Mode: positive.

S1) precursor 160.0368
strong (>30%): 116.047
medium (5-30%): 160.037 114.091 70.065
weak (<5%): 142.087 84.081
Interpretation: Ion C7H7NNaO2+, likely [M+Na]+ of C7H7NO2; structure open. Confidence 0.98. Retention time: 1.2 min.
Fragment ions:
- m/z 116.047 C6H7NNa+ (CO2 lost)
- m/z 160.037 C7H7NNaO2+ (precursor)
Structure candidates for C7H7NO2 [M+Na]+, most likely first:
- 2-Pyridylacetic acid, O=C(O)Cc1ccccn1: 12%
- 6-methylpyridine-2-carboxylic acid, Cc1cccc(C(=O)O)n1: 6%
- other: 82%

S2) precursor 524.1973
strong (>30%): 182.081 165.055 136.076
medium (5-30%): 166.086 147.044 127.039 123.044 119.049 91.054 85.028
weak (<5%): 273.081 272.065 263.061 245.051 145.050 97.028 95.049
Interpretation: Formula only (level 4): ion C21H34NO14+; adduct uncertain. Retention time: 1.2 min.
Fragment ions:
- m/z 85.028 C4H5O2+
- m/z 91.054 C7H7+
- m/z 119.049 C8H7O+
- m/z 123.044 C7H7O2+
- m/z 127.039 C6H7O3+
- m/z 147.044 C9H7O2+
- m/z 165.055 C9H9O3+
- m/z 166.086 C9H12NO2+
- m/z 182.081 C9H12NO3+

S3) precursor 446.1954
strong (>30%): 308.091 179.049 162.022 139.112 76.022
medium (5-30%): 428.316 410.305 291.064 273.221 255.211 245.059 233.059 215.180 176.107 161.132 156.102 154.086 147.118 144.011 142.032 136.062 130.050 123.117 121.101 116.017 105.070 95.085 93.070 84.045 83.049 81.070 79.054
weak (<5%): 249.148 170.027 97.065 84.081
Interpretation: Level 3: related to the [M+H]+ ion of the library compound, CC(C)=CCCC(C)=CCNC(CCC(=O)NC(CS)C(=O)NCC(=O)O)C(=O)O, with +O -CH2 (+1.9793 Da). That gives C19H31N3O7S ([M+H]+). The formula is firmer than the structure. Retention time: 8.8 min.
Fragment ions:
- m/z 76.022 C2H6NS+
- m/z 79.054 C6H7+
- m/z 81.070 C6H9+
- m/z 83.049 C5H7O+
- m/z 84.045 C4H6NO+
- m/z 95.085 C7H11+
- m/z 97.065 C6H9O+
- m/z 116.017 C4H6NOS+
- m/z 130.050 C5H8NO3+
- m/z 139.112 C9H15O+
- m/z 142.032 C6H8NOS+
- m/z 144.011 C5H6NO2S+
- m/z 162.022 C5H8NO3S+
- m/z 170.027 C7H8NO2S+
- m/z 291.064 C10H15N2O6S+
- m/z 308.091 C10H18N3O6S+

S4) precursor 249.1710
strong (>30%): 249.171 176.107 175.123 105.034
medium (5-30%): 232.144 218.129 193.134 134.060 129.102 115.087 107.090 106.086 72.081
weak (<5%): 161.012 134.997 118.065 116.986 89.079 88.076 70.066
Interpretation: Ion C13H21N4O+, likely [M+H]+ of C13H20N4O; structure open. Class: Benzene and substituted derivatives. Confidence 0.94. Retention time: 7.9 min.
Fragment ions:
- m/z 72.081 C4H10N+
- m/z 105.034 C7H5O+
- m/z 115.087 C5H11N2O+
- m/z 118.065 C8H8N+
- m/z 129.102 C6H13N2O+
- m/z 134.060 C8H8NO+
- m/z 175.123 C11H15N2+ (C2H6N2O lost)
- m/z 176.107 C11H14NO+ (C2H7N3 lost)
- m/z 193.134 C11H17N2O+ (C2H4N2 lost)
- m/z 218.129 C12H16N3O+ (CH5N lost)
- m/z 232.144 C13H18N3O+ (NH3 lost)
- m/z 249.171 C13H21N4O+ (precursor)

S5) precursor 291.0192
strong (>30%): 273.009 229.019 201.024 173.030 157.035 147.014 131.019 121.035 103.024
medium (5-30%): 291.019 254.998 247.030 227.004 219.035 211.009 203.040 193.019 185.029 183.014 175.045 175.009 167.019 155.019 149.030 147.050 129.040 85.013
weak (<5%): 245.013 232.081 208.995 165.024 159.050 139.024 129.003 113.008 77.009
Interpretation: Unassigned. Retention time: 2.5 min.

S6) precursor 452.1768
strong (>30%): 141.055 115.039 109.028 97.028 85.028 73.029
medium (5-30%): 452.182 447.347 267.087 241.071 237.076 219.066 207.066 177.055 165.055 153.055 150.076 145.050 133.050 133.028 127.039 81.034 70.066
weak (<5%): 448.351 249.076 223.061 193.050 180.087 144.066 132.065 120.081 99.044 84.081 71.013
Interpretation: Ion formula C18H30NO12+; adduct and structure open. Class: Organooxygen compounds. Confidence 1.00. Retention time: 7.4 min.
Fragment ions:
- m/z 73.029 C3H5O2+
- m/z 81.034 C5H5O+
- m/z 85.028 C4H5O2+
- m/z 97.028 C5H5O2+
- m/z 109.028 C6H5O2+
- m/z 115.039 C5H7O3+
- m/z 127.039 C6H7O3+
- m/z 133.028 C8H5O2+
- m/z 133.050 C5H9O4+
- m/z 141.055 C7H9O3+
- m/z 145.050 C6H9O4+
- m/z 150.076 C5H12NO4+
- m/z 153.055 C8H9O3+
- m/z 165.055 C9H9O3+
- m/z 177.055 C10H9O3+
- m/z 207.066 C11H11O4+
- m/z 219.066 C12H11O4+
- m/z 223.061 C11H11O5+
- m/z 237.076 C12H13O5+
- m/z 241.071 C11H13O6+

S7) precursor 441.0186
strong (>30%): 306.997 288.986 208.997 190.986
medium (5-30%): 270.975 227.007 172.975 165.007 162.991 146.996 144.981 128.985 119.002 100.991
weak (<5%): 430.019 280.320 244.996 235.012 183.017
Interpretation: No annotation. Retention time: 2.5 min.

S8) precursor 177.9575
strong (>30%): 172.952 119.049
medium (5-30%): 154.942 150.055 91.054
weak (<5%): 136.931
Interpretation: No annotation. Retention time: 4.2 min.

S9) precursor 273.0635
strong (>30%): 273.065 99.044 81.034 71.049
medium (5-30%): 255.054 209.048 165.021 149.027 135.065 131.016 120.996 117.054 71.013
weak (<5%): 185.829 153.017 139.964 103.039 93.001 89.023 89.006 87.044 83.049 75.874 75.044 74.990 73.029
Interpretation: Ion C8H17O8S+, likely [M+H]+ of C8H16O8S; structure open. Class: Organooxygen compounds. Confidence 0.94. Retention time: 2.2 min.
Fragment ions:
- m/z 71.013 C3H3O2+
- m/z 71.049 C4H7O+
- m/z 73.029 C3H5O2+
- m/z 81.034 C5H5O+
- m/z 93.001 C2H5O2S+
- m/z 99.044 C5H7O2+
- m/z 117.054 C5H9O3+
- m/z 120.996 C3H5O3S+
- m/z 131.016 C5H7O2S+
- m/z 135.065 C5H11O4+
- m/z 149.027 C5H9O3S+
- m/z 165.021 C5H9O4S+
- m/z 209.048 C7H13O5S+ (CH2O2 + H2O lost)
- m/z 255.054 C8H15O7S+ (H2O lost)
- m/z 273.065 C8H17O8S+ (precursor)
Structure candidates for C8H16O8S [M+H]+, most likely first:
- O=C(O)C(O)CS(=O)CC(O)C(O)C(O)CO (in silico): 17%
- other: 83%

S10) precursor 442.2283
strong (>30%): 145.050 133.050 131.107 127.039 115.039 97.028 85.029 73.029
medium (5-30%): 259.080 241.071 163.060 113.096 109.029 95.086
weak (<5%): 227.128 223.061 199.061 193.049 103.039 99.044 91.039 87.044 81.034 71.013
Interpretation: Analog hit: 3-Hexenylvicianoside | CCC=CCCOC1OC(COC2OCC(O)C(O)C2O)C(O)C(O)C1O | [M+NH4]+ | delta +30.0106 | +CH2O. Likely C18H32O11, observed as [M+NH4]+. The scaffold is a hypothesis. Retention time: 8.3 min.
Fragment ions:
- m/z 73.029 C3H5O2+
- m/z 85.029 C4H5O2+
- m/z 87.044 C4H7O2+
- m/z 91.039 C3H7O3+
- m/z 97.028 C5H5O2+
- m/z 99.044 C5H7O2+
- m/z 103.039 C4H7O3+
- m/z 109.029 C6H5O2+
- m/z 113.096 C7H13O+
- m/z 115.039 C5H7O3+
- m/z 127.039 C6H7O3+
- m/z 131.107 C7H15O2+
- m/z 133.050 C5H9O4+
- m/z 145.050 C6H9O4+
- m/z 163.060 C6H11O5+
- m/z 193.049 C10H9O4+
- m/z 199.061 C9H11O5+
- m/z 223.061 C11H11O5+
- m/z 227.128 C12H19O4+
- m/z 241.071 C11H13O6+

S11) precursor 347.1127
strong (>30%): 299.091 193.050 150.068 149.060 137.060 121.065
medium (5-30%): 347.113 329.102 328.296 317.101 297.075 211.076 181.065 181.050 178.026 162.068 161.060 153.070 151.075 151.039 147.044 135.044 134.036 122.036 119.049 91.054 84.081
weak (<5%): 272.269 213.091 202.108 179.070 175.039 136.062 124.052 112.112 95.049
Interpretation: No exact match. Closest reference: methyl 4-[1,3-dihydroxy-1-(4-hydroxy-3-methoxyphenyl)propan-2-yl]oxy-3-methoxybenzoate, COC(=O)c1ccc(OC(CO)C(O)c2ccc(O)c(OC)c2)c(OC)c1 ([M+H-H2O]+ 361.1282), shifted by -14.0157 (-CH2). That gives C18H19O7+. Treat the relationship as a lead only. Retention time: 8.0 min.
Fragment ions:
- m/z 91.054 C7H7+
- m/z 119.049 C8H7O+
- m/z 121.065 C8H9O+
- m/z 135.044 C8H7O2+
- m/z 137.060 C8H9O2+
- m/z 147.044 C9H7O2+
- m/z 149.060 C9H9O2+
- m/z 150.068 C9H10O2+•
- m/z 151.039 C8H7O3+
- m/z 162.068 C10H10O2+•
- m/z 175.039 C10H7O3+
- m/z 181.050 C9H9O4+
- m/z 193.050 C10H9O4+
- m/z 211.076 C14H11O2+
- m/z 297.075 C17H13O5+ (CH6O2 lost)
- m/z 299.091 C17H15O5+ (CH4O2 lost)
- m/z 317.101 C17H17O6+ (CH2O lost)
- m/z 329.102 C18H17O6+ (H2O lost)
- m/z 347.113 C18H19O7+ (precursor)

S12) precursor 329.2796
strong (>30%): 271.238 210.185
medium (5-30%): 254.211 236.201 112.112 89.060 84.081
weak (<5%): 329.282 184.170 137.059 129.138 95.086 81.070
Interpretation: Ion formula C18H37N2O3+; adduct and structure open. Confidence 0.96. Retention time: 8.5 min.
Fragment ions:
- m/z 84.081 C5H10N+
- m/z 112.112 C7H14N+
- m/z 210.185 C13H24NO+
- m/z 236.201 C15H26NO+ (C3H11NO2 lost)
- m/z 254.211 C15H28NO2+ (C3H9NO lost)
- m/z 271.238 C15H31N2O2+ (C3H6O lost)
- m/z 329.282 C18H37N2O3+ (precursor)

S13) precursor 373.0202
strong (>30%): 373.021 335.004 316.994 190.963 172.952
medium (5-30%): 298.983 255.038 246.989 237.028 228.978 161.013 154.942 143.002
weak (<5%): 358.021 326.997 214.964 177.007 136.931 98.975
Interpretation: Unassigned. Retention time: 4.0 min.

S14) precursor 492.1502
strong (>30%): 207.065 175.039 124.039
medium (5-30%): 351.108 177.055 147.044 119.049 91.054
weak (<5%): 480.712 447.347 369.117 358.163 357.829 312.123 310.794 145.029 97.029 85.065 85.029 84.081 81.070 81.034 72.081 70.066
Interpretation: Ion C23H26NO11+, likely [M+H]+ of C23H25NO11; structure open. Class: Cinnamic acids and derivatives. Confidence 0.96. Retention time: 8.2 min.
Fragment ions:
- m/z 81.034 C5H5O+
- m/z 85.065 C5H9O+
- m/z 91.054 C7H7+
- m/z 119.049 C8H7O+
- m/z 124.039 C6H6NO2+
- m/z 145.029 C9H5O2+
- m/z 147.044 C9H7O2+
- m/z 175.039 C10H7O3+
- m/z 177.055 C10H9O3+
- m/z 207.065 C11H11O4+
- m/z 351.108 C17H19O8+
Structure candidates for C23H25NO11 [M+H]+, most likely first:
- COc1cc(C=CC(=O)OCC2OC(OC(=O)c3cccnc3)C(O)C(O)C2O)cc(OC)c1O (in silico): 21%
- other: 79%

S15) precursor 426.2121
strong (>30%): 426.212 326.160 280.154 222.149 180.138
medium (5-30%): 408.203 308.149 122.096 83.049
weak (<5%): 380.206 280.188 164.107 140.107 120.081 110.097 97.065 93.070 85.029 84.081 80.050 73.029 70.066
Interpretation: Ion C21H32NO8+, likely [M+H]+ of C21H31NO8; structure open. Confidence 0.87. Retention time: 8.2 min.
Fragment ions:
- m/z 80.050 C5H6N+
- m/z 83.049 C5H7O+
- m/z 93.070 C7H9+
- m/z 110.097 C7H12N+
- m/z 122.096 C8H12N+
- m/z 140.107 C8H14NO+
- m/z 164.107 C10H14NO+
- m/z 180.138 C11H18NO+
- m/z 222.149 C13H20NO2+
- m/z 280.154 C15H22NO4+
- m/z 308.149 C16H22NO5+
- m/z 326.160 C16H24NO6+
- m/z 380.206 C20H30NO6+ (CH2O2 lost)
- m/z 408.203 C21H30NO7+ (H2O lost)
- m/z 426.212 C21H32NO8+ (precursor)

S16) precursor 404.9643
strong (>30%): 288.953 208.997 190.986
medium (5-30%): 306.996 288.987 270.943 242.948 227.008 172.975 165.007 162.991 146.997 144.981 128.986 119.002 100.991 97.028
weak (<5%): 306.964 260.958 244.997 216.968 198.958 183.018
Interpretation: Unassigned. Retention time: 2.5 min.

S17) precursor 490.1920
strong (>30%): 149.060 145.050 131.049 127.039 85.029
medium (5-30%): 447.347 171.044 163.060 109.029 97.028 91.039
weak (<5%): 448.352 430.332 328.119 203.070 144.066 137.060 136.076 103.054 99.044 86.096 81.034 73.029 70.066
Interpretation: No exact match. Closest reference: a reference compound, C=CCc1ccc(OC2OC(COC3OC(CO)C(O)C(O)C3O)C(O)C(O)C2O)c(O)c1 ([M+NH4]+ 492.2076), shifted by -2.0157 (-H2). That gives C21H28O12 ([M+NH4]+). The scaffold is a hypothesis. Retention time: 8.4 min.
Fragment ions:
- m/z 73.029 C3H5O2+
- m/z 81.034 C5H5O+
- m/z 85.029 C4H5O2+
- m/z 91.039 C3H7O3+
- m/z 97.028 C5H5O2+
- m/z 99.044 C5H7O2+
- m/z 103.054 C8H7+
- m/z 109.029 C6H5O2+
- m/z 127.039 C6H7O3+
- m/z 131.049 C9H7O+
- m/z 145.050 C6H9O4+
- m/z 149.060 C9H9O2+
- m/z 163.060 C6H11O5+

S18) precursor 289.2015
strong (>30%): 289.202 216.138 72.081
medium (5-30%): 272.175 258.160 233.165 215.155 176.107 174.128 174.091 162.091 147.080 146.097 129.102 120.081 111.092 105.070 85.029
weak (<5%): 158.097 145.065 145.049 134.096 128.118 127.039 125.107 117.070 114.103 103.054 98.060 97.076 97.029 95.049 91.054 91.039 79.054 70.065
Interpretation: Formula only (level 4): C16H24N4O, [M+H]+. Retention time: 8.6 min.
Fragment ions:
- m/z 70.065 C4H8N+
- m/z 72.081 C4H10N+
- m/z 91.054 C7H7+
- m/z 97.076 C5H9N2+
- m/z 98.060 C5H8NO+
- m/z 103.054 C8H7+
- m/z 105.070 C8H9+
- m/z 111.092 C6H11N2+
- m/z 114.103 C5H12N3+
- m/z 117.070 C9H9+
- m/z 120.081 C8H10N+
- m/z 129.102 C6H13N2O+
- m/z 134.096 C9H12N+
- m/z 146.097 C10H12N+
- m/z 147.080 C10H11O+
- m/z 158.097 C11H12N+
- m/z 162.091 C10H12NO+
- m/z 174.091 C11H12NO+
- m/z 174.128 C12H16N+
- m/z 176.107 C11H14NO+
- m/z 215.155 C14H19N2+ (C2H6N2O lost)
- m/z 216.138 C14H18NO+ (C2H7N3 lost)
- m/z 233.165 C14H21N2O+ (C2H4N2 lost)
- m/z 258.160 C15H20N3O+ (CH5N lost)
- m/z 272.175 C16H22N3O+ (NH3 lost)
- m/z 289.202 C16H25N4O+ (precursor)

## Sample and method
Source: Solanum lycopersicum
Mass spectrometer: Q Exactive
This injection: method: Scherzo column, positive ESI, Q Exactive; material: Seedling; time: 2 days post planting; extract: methanol-water (1:1)
Dataset: Tomato Endophyte Positive Mode
MassIVE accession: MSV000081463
